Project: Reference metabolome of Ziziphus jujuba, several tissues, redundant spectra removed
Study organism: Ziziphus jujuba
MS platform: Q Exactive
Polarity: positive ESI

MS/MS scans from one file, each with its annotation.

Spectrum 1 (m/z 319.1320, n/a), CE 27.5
1) m/z 58.9956 intensité 3
2) m/z 74.0066 intensité 3
3) m/z 81.0705 intensité 4
4) m/z 85.0110 intensité 3
5) m/z 86.0064 intensité 21 (C3H4NS+)
6) m/z 98.0969 intensité 6 (C6H12N+)
7) m/z 113.0421 intensité 9 (C6H9S+)
8) m/z 122.0966 intensité 4 (C8H12N+)
9) m/z 123.0807 intensité 4
10) m/z 129.0733 intensité 4 (C7H13S+)
11) m/z 156.0841 intensité 75 (C8H14NS+)
12) m/z 198.0945 intensité 19 (C10H16NOS+)
13) m/z 213.1054 intensité 3
14) m/z 216.1051 intensité 100 (C10H18NO2S+)
15) m/z 217.1088 intensité 3
16) m/z 259.1110 intensité 44 (C11H19N2O3S+)
17) m/z 301.1207 intensité 8
18) m/z 319.1319 intensité 54 (C13H23N2O5S+ precursor)
Interpretation: Ion C13H23N2O5S+, likely [M+H]+ of C13H22N2O5S; structure open.

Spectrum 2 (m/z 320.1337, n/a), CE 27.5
1) m/z 70.0658 intensité 5 (C4H8N+)
2) m/z 84.0450 intensité 4 (C4H6NO+)
3) m/z 85.0290 intensité 5 (C4H5O2+)
4) m/z 86.0970 intensité 3
5) m/z 94.0655 intensité 7 (C6H8N+)
6) m/z 96.0447 intensité 5 (C5H6NO+)
7) m/z 96.0810 intensité 3
8) m/z 98.0604 intensité 7 (C5H8NO+)
9) m/z 98.9756 intensité 5
10) m/z 109.0287 intensité 4
11) m/z 114.0552 intensité 18 (C5H8NO2+)
12) m/z 122.0599 intensité 2
13) m/z 138.0909 intensité 4
14) m/z 140.0705 intensité 56 (C7H10NO2+)
15) m/z 158.0811 intensité 100 (C7H12NO3+)
16) m/z 258.1337 intensité 5 (C12H20NO5+)
17) m/z 279.0750 intensité 4
18) m/z 302.1231 intensité 3
Interpretation: Ion formula C13H22NO8+; adduct and structure open.

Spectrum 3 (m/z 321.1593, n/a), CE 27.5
1) m/z 115.0543 intensité 2
2) m/z 117.0701 intensité 2 (C9H9+)
3) m/z 118.0652 intensité 43 (C8H8N+)
4) m/z 119.0737 intensité 3
5) m/z 134.0963 intensité 100 (C9H12N+)
6) m/z 142.0648 intensité 5
7) m/z 143.0729 intensité 4
8) m/z 144.0807 intensité 22
9) m/z 146.0599 intensité 92 (C9H8NO+)
10) m/z 170.0600 intensité 7
11) m/z 177.0546 intensité 3
12) m/z 188.0704 intensité 94 (C11H10NO2+)
13) m/z 189.0742 intensité 2
14) m/z 192.1014 intensité 2
15) m/z 321.1591 intensité 20 (C20H21N2O2+ precursor)
Interpretation: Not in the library, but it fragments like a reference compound (CC(=O)N=C(Cc1ccccc1)C(=O)Nc1cc(C)ccc1C) offset by +12.0000 = +C. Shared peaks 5, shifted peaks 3. That gives C20H20N2O2 ([M+H]+). Treat the relationship as a lead only.

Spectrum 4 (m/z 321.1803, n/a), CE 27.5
1) m/z 86.0969 intensité 99 (C5H12N+)
2) m/z 87.1001 intensité 2
3) m/z 103.0545 intensité 4
4) m/z 120.0808 intensité 100 (C8H10N+)
5) m/z 121.0842 intensité 3
6) m/z 128.1070 intensité 51 (C7H14NO+)
7) m/z 131.0488 intensité 2
8) m/z 149.0592 intensité 2
9) m/z 156.1018 intensité 17 (C8H14NO2+)
10) m/z 166.0861 intensité 66 (C9H12NO2+)
11) m/z 167.0900 intensité 2
Interpretation: Ion C17H25N2O4+, likely [M+H]+ of C17H24N2O4; structure open.
Structure candidates for C17H24N2O4 [M+H]+, most likely first: CC(=O)NC(CC(C)C)C(=O)NC(Cc1ccccc1)C(=O)O, p=0.20 | CCC(C)C(NC(C)=O)C(=O)NC(Cc1ccccc1)C(=O)O (in silico), p=0.16 | other, p=0.64

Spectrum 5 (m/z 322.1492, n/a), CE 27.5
1) m/z 79.0547 intensité 18 (C6H7+)
2) m/z 81.0705 intensité 34 (C6H9+)
3) m/z 85.0290 intensité 8 (C4H5O2+)
4) m/z 91.0548 intensité 10 (C7H7+)
5) m/z 93.0704 intensité 7 (C7H9+)
6) m/z 95.0132 intensité 10 (C5H3O2+)
7) m/z 97.0652 intensité 17 (C6H9O+)
8) m/z 109.0651 intensité 20 (C7H9O+)
9) m/z 119.0854 intensité 7 (C9H11+)
10) m/z 137.0597 intensité 8 (C8H9O2+)
11) m/z 139.0389 intensité 8 (C7H7O3+)
12) m/z 147.0800 intensité 9 (C10H11O+)
13) m/z 165.0908 intensité 19 (C10H13O2+)
14) m/z 193.0860 intensité 16 (C11H13O3+)
15) m/z 209.0808 intensité 8 (C11H13O4+)
16) m/z 211.0965 intensité 11 (C11H15O4+)
17) m/z 255.0861 intensité 100 (C12H15O6+)
18) m/z 290.1238 intensité 9 (C12H20NO7+)
Interpretation: Ion C13H24NO8+, likely [M+NH4]+ of C13H20O8; structure open.

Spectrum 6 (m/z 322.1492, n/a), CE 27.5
1) m/z 79.0548 intensité 19 (C6H7+)
2) m/z 81.0704 intensité 23 (C6H9+)
3) m/z 91.0547 intensité 10 (C7H7+)
4) m/z 95.0132 intensité 10 (C5H3O2+)
5) m/z 97.0651 intensité 14 (C6H9O+)
6) m/z 109.0651 intensité 14 (C7H9O+)
7) m/z 119.0855 intensité 7 (C9H11+)
8) m/z 121.0652 intensité 7 (C8H9O+)
9) m/z 139.0388 intensité 7 (C7H7O3+)
10) m/z 147.0807 intensité 8 (C10H11O+)
11) m/z 163.0754 intensité 9 (C10H11O2+)
12) m/z 165.0909 intensité 16 (C10H13O2+)
13) m/z 193.0855 intensité 14 (C11H13O3+)
14) m/z 209.0805 intensité 7 (C11H13O4+)
15) m/z 211.0963 intensité 17 (C11H15O4+)
16) m/z 237.0755 intensité 7 (C12H13O5+)
17) m/z 255.0861 intensité 100 (C12H15O6+)
18) m/z 273.0968 intensité 29 (C12H17O7+)
Interpretation: Ion C13H24NO8+, likely [M+NH4]+ of C13H20O8; structure open.

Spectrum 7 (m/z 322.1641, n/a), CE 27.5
1) m/z 57.0343 intensité 11 (C3H5O+)
2) m/z 85.0289 intensité 19 (C4H5O2+)
3) m/z 94.0656 intensité 7 (C6H8N+)
4) m/z 120.0808 intensité 7 (C8H10N+)
5) m/z 134.0964 intensité 11 (C9H12N+)
6) m/z 174.1273 intensité 7 (C12H16N+)
7) m/z 192.1381 intensité 9 (C12H18NO+)
8) m/z 204.1017 intensité 12 (C12H14NO2+)
9) m/z 206.0811 intensité 12 (C11H12NO3+)
10) m/z 234.1123 intensité 12 (C13H16NO3+)
11) m/z 250.1075 intensité 11 (C13H16NO4+)
12) m/z 258.1489 intensité 15 (C16H20NO2+)
13) m/z 262.1069 intensité 14 (C14H16NO4+)
14) m/z 266.1385 intensité 9 (C14H20NO4+)
15) m/z 276.1591 intensité 20 (C16H22NO3+)
16) m/z 280.1175 intensité 9 (C14H18NO5+)
17) m/z 304.1538 intensité 22 (C17H22NO4+)
18) m/z 322.1644 intensité 100 (C17H24NO5+ precursor)
Interpretation: Ion formula C17H24NO5+; adduct and structure open.

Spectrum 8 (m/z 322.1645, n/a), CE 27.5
1) m/z 96.0812 intensité 4
2) m/z 103.0546 intensité 5 (C8H7+)
3) m/z 107.0495 intensité 2
4) m/z 114.0915 intensité 100 (C6H12NO+)
5) m/z 115.0950 intensité 2
6) m/z 174.1124 intensité 27 (C8H16NO3+)
7) m/z 322.1645 intensité 55 (C17H24NO5+ precursor)
Interpretation: Ion formula probably C17H24NO5+.

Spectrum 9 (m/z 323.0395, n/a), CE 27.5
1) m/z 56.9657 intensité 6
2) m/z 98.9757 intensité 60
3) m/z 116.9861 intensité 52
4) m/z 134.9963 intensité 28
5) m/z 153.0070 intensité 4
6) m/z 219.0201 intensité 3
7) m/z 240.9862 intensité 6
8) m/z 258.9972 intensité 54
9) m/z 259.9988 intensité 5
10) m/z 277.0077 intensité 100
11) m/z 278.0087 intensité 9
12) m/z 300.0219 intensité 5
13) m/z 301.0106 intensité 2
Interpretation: No annotation.

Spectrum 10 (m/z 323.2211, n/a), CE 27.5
1) m/z 57.0343 intensité 28 (C3H5O+)
2) m/z 67.0549 intensité 26 (C5H7+)
3) m/z 79.0549 intensité 11 (C6H7+)
4) m/z 81.0704 intensité 10 (C6H9+)
5) m/z 85.0653 intensité 28 (C5H9O+)
6) m/z 91.0547 intensité 9 (C7H7+)
7) m/z 93.0702 intensité 9 (C7H9+)
8) m/z 95.0495 intensité 41 (C6H7O+)
9) m/z 95.0859 intensité 6 (C7H11+)
10) m/z 105.0701 intensité 9 (C8H9+)
11) m/z 107.0857 intensité 8 (C8H11+)
12) m/z 109.0650 intensité 27 (C7H9O+)
13) m/z 113.0599 intensité 100 (C6H9O2+)
14) m/z 131.0856 intensité 6 (C10H11+)
15) m/z 135.0803 intensité 20 (C9H11O+)
16) m/z 217.1580 intensité 7 (C15H21O+)
17) m/z 273.1847 intensité 15 (C18H25O2+)
18) m/z 291.1950 intensité 38 (C18H27O3+)
Interpretation: Ion formula C19H31O4+; adduct and structure open.

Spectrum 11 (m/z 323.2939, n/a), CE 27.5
1) m/z 55.0550 intensité 46 (C4H7+)
2) m/z 57.0707 intensité 79 (C4H9+)
3) m/z 67.0550 intensité 26 (C5H7+)
4) m/z 69.0706 intensité 100 (C5H9+)
5) m/z 71.0862 intensité 70 (C5H11+)
6) m/z 81.0704 intensité 77 (C6H9+)
7) m/z 83.0861 intensité 70 (C6H11+)
8) m/z 85.1016 intensité 34 (C6H13+)
9) m/z 95.0859 intensité 75 (C7H11+)
10) m/z 97.1016 intensité 58 (C7H13+)
11) m/z 105.0702 intensité 25 (C8H9+)
12) m/z 107.0857 intensité 31 (C8H11+)
13) m/z 109.1014 intensité 47 (C8H13+)
14) m/z 111.1172 intensité 35 (C8H15+)
15) m/z 119.0857 intensité 28 (C9H11+)
16) m/z 121.1013 intensité 27 (C9H13+)
17) m/z 123.1169 intensité 25 (C9H15+)
18) m/z 147.1168 intensité 26 (C11H15+)
Interpretation: Ion formula C21H39O2+; adduct and structure open.

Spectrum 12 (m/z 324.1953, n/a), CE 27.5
1) m/z 79.0548 intensité 14 (C6H7+)
2) m/z 93.0702 intensité 1
3) m/z 95.0495 intensité 1
4) m/z 103.0545 intensité 30 (C8H7+)
5) m/z 105.0702 intensité 2 (C8H9+)
6) m/z 107.0494 intensité 17 (C7H7O+)
7) m/z 118.0653 intensité 4 (C8H8N+)
8) m/z 121.0647 intensité 1
9) m/z 131.0491 intensité 10 (C9H7O+)
10) m/z 132.0809 intensité 1
11) m/z 133.0884 intensité 1
12) m/z 146.0959 intensité 1
13) m/z 163.0391 intensité 1
14) m/z 176.1432 intensité 40 (C12H18N+)
15) m/z 177.1468 intensité 1
16) m/z 324.1953 intensité 100 (C21H26NO2+ precursor)
Interpretation: Ion formula C21H26NO2+; adduct and structure open.

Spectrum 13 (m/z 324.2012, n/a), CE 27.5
1) m/z 55.0550 intensité 2
2) m/z 57.0708 intensité 4
3) m/z 69.0342 intensité 3
4) m/z 70.0518 intensité 4
5) m/z 71.0499 intensité 14 (C4H7O+)
6) m/z 73.0653 intensité 2
7) m/z 81.0341 intensité 3
8) m/z 85.0289 intensité 9 (C4H5O2+)
9) m/z 109.1013 intensité 7 (C8H13+)
10) m/z 127.1118 intensité 25 (C8H15O+)
11) m/z 133.0285 intensité 3
12) m/z 135.0440 intensité 4 (C8H7O2+)
13) m/z 145.0285 intensité 3
14) m/z 145.1222 intensité 100 (C8H17O2+)
15) m/z 146.0599 intensité 3
16) m/z 163.0389 intensité 24 (C9H7O3+)
17) m/z 280.1903 intensité 3
18) m/z 307.0796 intensité 3
Interpretation: Ion C14H30NO7+, likely [M+NH4]+ of C14H26O7; structure open.
Structure candidates for C14H26O7 [M+NH4]+, most likely first: CC(C)C(=O)CCCCOC1OC(CO)C(O)C(O)C1O, p=0.24 | CCCC(=O)CCCCOC1OC(CO)C(O)C(O)C1O, p=0.04 | other, p=0.72

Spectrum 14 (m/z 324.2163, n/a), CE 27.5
1) m/z 69.0706 intensité 10 (C5H9+)
2) m/z 81.0705 intensité 6 (C6H9+)
3) m/z 86.0969 intensité 100 (C5H12N+)
4) m/z 91.0547 intensité 9 (C7H7+)
5) m/z 93.0703 intensité 11 (C7H9+)
6) m/z 105.0702 intensité 14 (C8H9+)
7) m/z 109.0651 intensité 9 (C7H9O+)
8) m/z 119.0857 intensité 5 (C9H11+)
9) m/z 128.1069 intensité 4 (C7H14NO+)
10) m/z 132.1019 intensité 32 (C6H14NO2+)
11) m/z 133.1011 intensité 19 (C10H13+)
12) m/z 147.1166 intensité 13 (C11H15+)
13) m/z 151.1116 intensité 40 (C10H15O+)
14) m/z 193.1224 intensité 4 (C12H17O2+)
15) m/z 260.2010 intensité 7 (C17H26NO+)
16) m/z 278.2111 intensité 30 (C17H28NO2+)
17) m/z 306.2062 intensité 8 (C18H28NO3+)
18) m/z 324.2164 intensité 24 (C18H30NO4+ precursor)
Interpretation: JA-L-Ile, C18H29NO4, [M+H]+, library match (level 2). SMILES CCC=CCC1C(=O)CCC1CC(=O)NC(C(=O)O)C(C)CC A positional isomer or stereoisomer could give the same spectrum.

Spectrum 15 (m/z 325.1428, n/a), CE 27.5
1) m/z 81.0342 intensité 9 (C5H5O+)
2) m/z 91.0547 intensité 11 (C7H7+)
3) m/z 119.0855 intensité 9 (C9H11+)
4) m/z 129.0699 intensité 8 (C10H9+)
5) m/z 131.0492 intensité 14 (C9H7O+)
6) m/z 135.0441 intensité 11 (C8H7O2+)
7) m/z 137.0596 intensité 88 (C8H9O2+)
8) m/z 141.0700 intensité 10 (C11H9+)
9) m/z 145.0283 intensité 10 (C9H5O2+)
10) m/z 147.0802 intensité 22 (C10H11O+)
11) m/z 161.0600 intensité 8 (C10H9O2+)
12) m/z 163.0389 intensité 69 (C9H7O3+)
13) m/z 163.0752 intensité 15 (C10H11O2+)
14) m/z 169.0647 intensité 21 (C12H9O+)
15) m/z 175.0753 intensité 100 (C11H11O2+)
16) m/z 189.0910 intensité 10 (C12H13O2+)
17) m/z 201.0907 intensité 14 (C13H13O2+)
18) m/z 325.1426 intensité 84 (C20H21O4+ precursor)
Interpretation: Ion formula C20H21O4+; adduct and structure open.
Structure candidates for C20H22O5 [M+H-H2O]+, most likely first: COc1cc(C=CCOCC=Cc2ccc(O)c(OC)c2)ccc1O, p=0.10 | COc1cc(C2CCc3cc(C=CCO)cc(OC)c3O2)ccc1O, p=0.05 | other, p=0.85

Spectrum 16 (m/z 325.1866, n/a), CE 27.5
1) m/z 55.0550 intensité 8 (C4H7+)
2) m/z 72.0814 intensité 14 (C4H10N+)
3) m/z 81.0341 intensité 7 (C5H5O+)
4) m/z 85.0290 intensité 9 (C4H5O2+)
5) m/z 98.0604 intensité 26 (C5H8NO+)
6) m/z 114.1028 intensité 14 (C5H12N3+)
7) m/z 115.0867 intensité 13 (C5H11N2O+)
8) m/z 117.0337 intensité 12 (C8H5O+)
9) m/z 135.0440 intensité 13 (C8H7O2+)
10) m/z 145.0282 intensité 39 (C9H5O2+)
11) m/z 157.1082 intensité 64 (C6H13N4O+)
12) m/z 163.0388 intensité 63 (C9H7O3+)
13) m/z 177.0544 intensité 74 (C10H9O3+)
14) m/z 194.1034 intensité 9
15) m/z 290.1492 intensité 8
16) m/z 307.0806 intensité 7
17) m/z 307.1759 intensité 24 (C15H23N4O3+)
18) m/z 325.1862 intensité 100 (C15H25N4O4+ precursor)
Interpretation: Ion C15H25N4O4+, likely [M+H]+ of C15H24N4O4; structure open.
Structure candidates for C15H24N4O4 [M+H]+, most likely first: COc1cc(C(O)CC(=O)NCCCCNC(=N)N)ccc1O (in silico), p=0.19 | other, p=0.81

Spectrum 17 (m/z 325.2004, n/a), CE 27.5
1) m/z 69.0342 intensité 7 (C4H5O+)
2) m/z 81.0340 intensité 10 (C5H5O+)
3) m/z 85.0289 intensité 7 (C4H5O2+)
4) m/z 89.0390 intensité 6 (C7H5+)
5) m/z 109.0286 intensité 5 (C6H5O2+)
6) m/z 117.0337 intensité 8 (C8H5O+)
7) m/z 119.0856 intensité 3
8) m/z 133.0284 intensité 8 (C8H5O2+)
9) m/z 133.1010 intensité 3
10) m/z 135.0439 intensité 16 (C8H7O2+)
11) m/z 145.0283 intensité 11 (C9H5O2+)
12) m/z 163.0388 intensité 100 (C9H7O3+)
13) m/z 164.0419 intensité 5
14) m/z 175.1480 intensité 7 (C13H19+)
15) m/z 201.0547 intensité 3
16) m/z 307.0791 intensité 10
17) m/z 307.1894 intensité 3
18) m/z 325.2012 intensité 3 (C18H29O5+ precursor)
Interpretation: Ion formula probably C18H29O5+.

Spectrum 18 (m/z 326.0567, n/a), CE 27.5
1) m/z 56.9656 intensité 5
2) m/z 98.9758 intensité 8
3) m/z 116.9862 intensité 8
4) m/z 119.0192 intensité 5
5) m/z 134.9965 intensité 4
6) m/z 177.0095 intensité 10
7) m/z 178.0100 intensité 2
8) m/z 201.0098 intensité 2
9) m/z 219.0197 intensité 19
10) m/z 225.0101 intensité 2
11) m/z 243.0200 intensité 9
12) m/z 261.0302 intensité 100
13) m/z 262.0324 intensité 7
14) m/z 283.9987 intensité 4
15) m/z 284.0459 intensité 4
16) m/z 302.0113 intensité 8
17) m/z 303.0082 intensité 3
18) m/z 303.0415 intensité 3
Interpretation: No annotation.

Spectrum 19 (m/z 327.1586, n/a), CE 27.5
1) m/z 91.0548 intensité 4 (C7H7+)
2) m/z 98.9845 intensité 96
3) m/z 103.0546 intensité 15 (C8H7+)
4) m/z 105.0702 intensité 8 (C8H9+)
5) m/z 107.0493 intensité 4
6) m/z 121.0650 intensité 6 (C8H9O+)
7) m/z 122.0363 intensité 7
8) m/z 131.0491 intensité 19 (C9H7O+)
9) m/z 133.0647 intensité 33 (C9H9O+)
10) m/z 135.0803 intensité 10 (C9H11O+)
11) m/z 137.0596 intensité 100 (C8H9O2+)
12) m/z 145.0646 intensité 7 (C10H9O+)
13) m/z 151.0752 intensité 11 (C9H11O2+)
14) m/z 163.0752 intensité 48 (C10H11O2+)
15) m/z 174.9919 intensité 15
16) m/z 263.1061 intensité 4
17) m/z 295.1325 intensité 13 (C19H19O3+)
18) m/z 327.1596 intensité 12 (C20H23O4+ precursor)
Interpretation: Ion formula C20H23O4+; adduct and structure open.
Structure candidates, most likely first: Secoisolariciresinol, COc1cc(CC(CO)C(CO)Cc2ccc(O)c(OC)c2)ccc1O as [M+H-2H2O]+, p=0.30 | CC=Cc1cc(OC)c2c(c1)C(C)C(c1ccc(O)c(OC)c1)O2 as [M+H]+, p=0.05 | other, p=0.65

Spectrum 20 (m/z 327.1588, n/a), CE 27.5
1) m/z 91.0547 intensité 5 (C7H7+)
2) m/z 98.9846 intensité 48
3) m/z 103.0546 intensité 15 (C8H7+)
4) m/z 105.0702 intensité 8 (C8H9+)
5) m/z 121.0649 intensité 5 (C8H9O+)
6) m/z 122.0363 intensité 6
7) m/z 131.0491 intensité 19 (C9H7O+)
8) m/z 133.0648 intensité 32 (C9H9O+)
9) m/z 135.0804 intensité 12 (C9H11O+)
10) m/z 137.0596 intensité 100 (C8H9O2+)
11) m/z 145.0648 intensité 8 (C10H9O+)
12) m/z 151.0753 intensité 12 (C9H11O2+)
13) m/z 163.0753 intensité 50 (C10H11O2+)
14) m/z 174.9921 intensité 7
15) m/z 175.0754 intensité 4
16) m/z 283.1732 intensité 5
17) m/z 295.1325 intensité 14 (C19H19O3+)
18) m/z 327.1579 intensité 14 (C20H23O4+ precursor)
Interpretation: Ion formula C20H23O4+; adduct and structure open.
Structure candidates, most likely first: Secoisolariciresinol, COc1cc(CC(CO)C(CO)Cc2ccc(O)c(OC)c2)ccc1O as [M+H-2H2O]+, p=0.30 | COc1ccc2c(c1)CC(C1COc3ccc(OC)cc3C1)CO2 as [M+H]+, p=0.03 | other, p=0.67

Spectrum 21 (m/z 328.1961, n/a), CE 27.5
1) m/z 58.0660 intensité 4
2) m/z 59.0499 intensité 34 (C3H7O+)
3) m/z 70.0659 intensité 4
4) m/z 72.0815 intensité 5
5) m/z 73.0655 intensité 100 (C4H9O+)
6) m/z 85.0289 intensité 8 (C4H5O2+)
7) m/z 86.0970 intensité 7
8) m/z 98.9846 intensité 71
9) m/z 116.0706 intensité 7
10) m/z 117.0911 intensité 7 (C6H13O2+)
11) m/z 131.1065 intensité 10 (C7H15O2+)
12) m/z 137.0597 intensité 4 (C8H9O2+)
13) m/z 149.1171 intensité 58 (C7H17O3+)
14) m/z 174.9920 intensité 9
15) m/z 176.9895 intensité 3
16) m/z 185.1647 intensité 3
17) m/z 251.0702 intensité 6
18) m/z 283.0963 intensité 6
Interpretation: Ion C13H30NO8+, likely [M+NH4]+ of C13H26O8; structure open.

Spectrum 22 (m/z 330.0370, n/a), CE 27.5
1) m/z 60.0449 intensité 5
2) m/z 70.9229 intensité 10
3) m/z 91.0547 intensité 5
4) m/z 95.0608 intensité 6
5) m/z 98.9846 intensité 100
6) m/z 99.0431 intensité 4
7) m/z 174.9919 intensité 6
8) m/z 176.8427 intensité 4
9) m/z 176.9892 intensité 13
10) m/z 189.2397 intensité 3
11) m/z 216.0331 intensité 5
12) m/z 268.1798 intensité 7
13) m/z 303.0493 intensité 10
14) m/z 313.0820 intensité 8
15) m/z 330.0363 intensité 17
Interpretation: No annotation.

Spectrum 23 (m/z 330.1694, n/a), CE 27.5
1) m/z 58.0659 intensité 27 (C3H8N+)
2) m/z 70.0658 intensité 2 (C4H8N+)
3) m/z 72.0814 intensité 2 (C4H10N+)
4) m/z 86.0968 intensité 2 (C5H12N+)
5) m/z 91.0547 intensité 2 (C7H7+)
6) m/z 98.9845 intensité 14
7) m/z 115.0545 intensité 8 (C9H7+)
8) m/z 123.0441 intensité 30 (C7H7O2+)
9) m/z 137.0596 intensité 10 (C8H9O2+)
10) m/z 143.0490 intensité 12 (C10H7O+)
11) m/z 151.0753 intensité 3 (C9H11O2+)
12) m/z 161.0598 intensité 3 (C10H9O2+)
13) m/z 175.0752 intensité 9 (C11H11O2+)
14) m/z 192.1020 intensité 4 (C11H14NO2+)
15) m/z 225.0901 intensité 2
16) m/z 285.1119 intensité 7 (C17H17O4+)
17) m/z 287.1274 intensité 2 (C17H19O4+)
18) m/z 330.1694 intensité 100 (C19H24NO4+ precursor)
Interpretation: Ion C19H24NO4+, likely [M]+ of C19H24NO4; structure open.
Structure candidates for C19H24NO4 [M]+, most likely first: COc1cc2c(cc1O)C(Cc1ccc(O)c(O)c1)[N+](C)(C)CC2, p=0.25 | COc1cc2c(cc1O)CC[N+](C)(C)C2Cc1ccc(O)c(O)c1 (in silico), p=0.09 | other, p=0.66

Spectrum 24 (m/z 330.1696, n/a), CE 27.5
1) m/z 58.0659 intensité 84 (C3H8N+)
2) m/z 98.9846 intensité 21
3) m/z 115.0544 intensité 2
4) m/z 123.0441 intensité 23 (C7H7O2+)
5) m/z 137.0596 intensité 8 (C8H9O2+)
6) m/z 138.0371 intensité 4
7) m/z 143.0490 intensité 10 (C10H7O+)
8) m/z 151.0753 intensité 2
9) m/z 154.0497 intensité 12 (C7H8NO3+)
10) m/z 161.0596 intensité 2
11) m/z 175.0753 intensité 9 (C11H11O2+)
12) m/z 176.9892 intensité 2
13) m/z 184.0426 intensité 9
14) m/z 192.1015 intensité 2
15) m/z 253.0860 intensité 2
16) m/z 285.1118 intensité 7 (C17H17O4+)
17) m/z 287.1271 intensité 4
18) m/z 330.1694 intensité 100 (C19H24NO4+ precursor)
Interpretation: Ion C19H24NO4+, likely [M]+ of C19H24NO4; structure open.
Structure candidates for C19H24NO4 [M]+, most likely first: COc1cc2c(cc1O)C(Cc1ccc(O)c(O)c1)[N+](C)(C)CC2, p=0.25 | COc1cc2c(cc1O)CC[N+](C)(C)C2Cc1ccc(O)c(O)c1 (in silico), p=0.09 | other, p=0.66

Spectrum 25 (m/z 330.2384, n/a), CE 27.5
1) m/z 55.0550 intensité 6 (C4H7+)
2) m/z 58.0659 intensité 8 (C3H8N+)
3) m/z 72.0815 intensité 100 (C4H10N+)
4) m/z 86.0969 intensité 7 (C5H12N+)
5) m/z 98.9846 intensité 28
6) m/z 115.0544 intensité 2
7) m/z 123.0443 intensité 9 (C7H7O2+)
8) m/z 137.0596 intensité 6 (C8H9O2+)
9) m/z 143.0490 intensité 4 (C10H7O+)
10) m/z 151.0750 intensité 3
11) m/z 169.0495 intensité 4 (C8H9O4+)
12) m/z 171.1491 intensité 38 (C9H19N2O+)
13) m/z 174.9920 intensité 2
14) m/z 175.0752 intensité 3
15) m/z 176.9891 intensité 3
16) m/z 192.1016 intensité 4
17) m/z 199.1440 intensité 27 (C10H19N2O2+)
18) m/z 231.1701 intensité 5 (C11H23N2O3+)
Interpretation: Ion C16H32N3O4+, likely [M+H]+ of C16H31N3O4; structure open.
Structure candidates for C16H31N3O4 [M+H]+, most likely first: Val-Val-Leu, CC(C)CC(NC(=O)C(NC(=O)C(N)C(C)C)C(C)C)C(=O)O, p=0.09 | Val-Val-Ile, CCC(C)C(NC(=O)C(NC(=O)C(N)C(C)C)C(C)C)C(=O)O, p=0.08 | other, p=0.83

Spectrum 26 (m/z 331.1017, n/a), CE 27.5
1) m/z 72.0814 intensité 3
2) m/z 85.0288 intensité 2 (C4H5O2+)
3) m/z 98.9845 intensité 25
4) m/z 123.0441 intensité 7 (C7H7O2+)
5) m/z 127.0390 intensité 3 (C6H7O3+)
6) m/z 137.0596 intensité 7
7) m/z 138.0629 intensité 3
8) m/z 151.0388 intensité 15 (C8H7O3+)
9) m/z 151.0750 intensité 3
10) m/z 163.0752 intensité 4
11) m/z 169.0493 intensité 100 (C8H9O4+)
12) m/z 170.0525 intensité 4
13) m/z 176.9890 intensité 2
14) m/z 190.0498 intensité 4
15) m/z 192.1018 intensité 6
16) m/z 193.1051 intensité 9
Interpretation: Formula C14H18O9, ion [M+H]+. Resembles Phloracetophenone 4'-O-glucoside (CC(=O)c1c(O)cc(OC2OC(CO)C(O)C(O)C2O)cc1O) but not peak for peak; possibly an isomer.

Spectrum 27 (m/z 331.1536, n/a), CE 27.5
1) m/z 91.0548 intensité 25 (C7H7+)
2) m/z 98.9846 intensité 16
3) m/z 119.0493 intensité 19 (C8H7O+)
4) m/z 137.0597 intensité 77 (C8H9O2+)
5) m/z 149.0596 intensité 15 (C9H9O2+)
6) m/z 151.0753 intensité 100 (C9H11O2+)
7) m/z 157.0648 intensité 15 (C11H9O+)
8) m/z 163.0752 intensité 23 (C10H11O2+)
9) m/z 167.0853 intensité 17 (C13H11+)
10) m/z 189.0910 intensité 35 (C12H13O2+)
11) m/z 195.0804 intensité 26 (C14H11O+)
12) m/z 227.1065 intensité 31 (C15H15O2+)
13) m/z 253.0851 intensité 16
14) m/z 253.1216 intensité 18
15) m/z 255.1015 intensité 32 (C16H15O3+)
16) m/z 285.1124 intensité 21 (C17H17O4+)
17) m/z 287.1276 intensité 60 (C17H19O4+)
18) m/z 313.1429 intensité 17 (C19H21O4+)
Interpretation: Ion formula C19H23O5+; adduct and structure open.

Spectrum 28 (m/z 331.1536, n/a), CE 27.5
1) m/z 91.0547 intensité 26 (C7H7+)
2) m/z 98.9846 intensité 51
3) m/z 119.0493 intensité 17 (C8H7O+)
4) m/z 137.0597 intensité 87 (C8H9O2+)
5) m/z 151.0753 intensité 100 (C9H11O2+)
6) m/z 161.0596 intensité 17 (C10H9O2+)
7) m/z 163.0752 intensité 24 (C10H11O2+)
8) m/z 167.0855 intensité 17 (C13H11+)
9) m/z 189.0909 intensité 37 (C12H13O2+)
10) m/z 195.0804 intensité 24 (C14H11O+)
11) m/z 227.1065 intensité 29 (C15H15O2+)
12) m/z 253.0861 intensité 18 (C16H13O3+)
13) m/z 253.1223 intensité 18 (C17H17O2+)
14) m/z 255.1014 intensité 31 (C16H15O3+)
15) m/z 285.1122 intensité 23 (C17H17O4+)
16) m/z 287.1275 intensité 60 (C17H19O4+)
17) m/z 313.0821 intensité 21
18) m/z 313.1423 intensité 18
Interpretation: Ion formula C19H23O5+; adduct and structure open.

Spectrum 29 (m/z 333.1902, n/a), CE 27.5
1) m/z 55.0550 intensité 18 (C4H7+)
2) m/z 57.0706 intensité 18 (C4H9+)
3) m/z 69.0341 intensité 18 (C4H5O+)
4) m/z 71.0498 intensité 29 (C4H7O+)
5) m/z 81.0704 intensité 33 (C6H9+)
6) m/z 85.0289 intensité 62 (C4H5O2+)
7) m/z 93.0702 intensité 33 (C7H9+)
8) m/z 95.0861 intensité 20 (C7H11+)
9) m/z 97.0288 intensité 18 (C5H5O2+)
10) m/z 98.9843 intensité 20
11) m/z 105.0701 intensité 21 (C8H9+)
12) m/z 107.0857 intensité 32 (C8H11+)
13) m/z 109.1013 intensité 19 (C8H13+)
14) m/z 119.0855 intensité 29 (C9H11+)
15) m/z 135.1167 intensité 36 (C10H15+)
16) m/z 153.1272 intensité 100 (C10H17O+)
17) m/z 165.1271 intensité 45 (C11H17O+)
18) m/z 315.1784 intensité 21
Interpretation: Ion C16H29O7+, likely [M+H]+ of C16H28O7; structure open.
